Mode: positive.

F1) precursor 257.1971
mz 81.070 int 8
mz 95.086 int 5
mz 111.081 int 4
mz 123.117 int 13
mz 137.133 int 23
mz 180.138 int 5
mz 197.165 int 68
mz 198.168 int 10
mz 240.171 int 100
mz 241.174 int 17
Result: Tentative composition C12H25N4O2+. (p = 0.72). RT 2.3 min.
Peaks: m/z 81.070 C6H9+; m/z 95.086 C7H11+; m/z 111.081 C7H11O+; m/z 123.117 C9H15+; m/z 137.133 C10H17+; m/z 180.138 C11H18NO+ loss of CH7N3O; m/z 197.165 C11H21N2O+ loss of CH4N2O; m/z 240.171 C12H22N3O2+ loss of NH3

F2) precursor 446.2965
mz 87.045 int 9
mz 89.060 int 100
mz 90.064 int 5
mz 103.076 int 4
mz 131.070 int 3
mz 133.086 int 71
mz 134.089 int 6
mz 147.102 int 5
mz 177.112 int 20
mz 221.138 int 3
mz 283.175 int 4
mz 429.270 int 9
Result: Likely formula C19H40O10 ([M+NH4]+, ion C19H44NO10+). (p = 0.99). RT 2.4 min.
Peaks: m/z 87.045 C4H7O2+; m/z 89.060 C4H9O2+; m/z 103.076 C5H11O2+; m/z 147.102 C7H15O3+; m/z 429.270 C19H41O10+ loss of NH3
Structure candidates for C19H40O10 [M+NH4]+, most likely first: CC(O)COCCOCCOCCOCCOCCOCCOCCOCCO, p=27%; CC(CO)OCCOCCOCCOCCOCCOCCOCCOCCO (in silico), p=9%; nonaethylene glycol monomethyl ether, COCCOCCOCCOCCOCCOCCOCCOCCOCCO, p=7%; OCCCOCCOCCOCCOCCOCCOCCOCCOCCO (in silico), p=4%; not listed, p=53%

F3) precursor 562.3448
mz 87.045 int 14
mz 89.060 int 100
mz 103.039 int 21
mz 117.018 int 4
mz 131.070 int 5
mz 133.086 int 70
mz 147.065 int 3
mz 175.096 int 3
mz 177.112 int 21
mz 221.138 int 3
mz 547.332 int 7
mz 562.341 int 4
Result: Likely formula C24H48O13 ([M+NH4]+, ion C24H52NO13+). (p = 0.91). RT 2.4 min.
Peaks: m/z 87.045 C4H7O2+; m/z 89.060 C4H9O2+; m/z 103.039 C4H7O3+; m/z 117.018 C4H5O4+; m/z 131.070 C6H11O3+; m/z 562.341 C24H52NO13+ precursor
Structure candidates for C24H48O13 [M+NH4]+, most likely first: COC(=O)CCOCCOCCOCCOCCOCCOCCOCCOCCOCCOCCO, p=40%; O=C(O)CCCOCCOCCOCCOCCOCCOCCOCCOCCOCCOCCO (in silico), p=4%; not listed, p=56%

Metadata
Species: Homo sapiens
Acquired on: Q Exactive
Study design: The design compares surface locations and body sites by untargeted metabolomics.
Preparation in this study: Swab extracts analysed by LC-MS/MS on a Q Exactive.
Run details: material: skin swab
Dataset: MS Human habitat Group 3
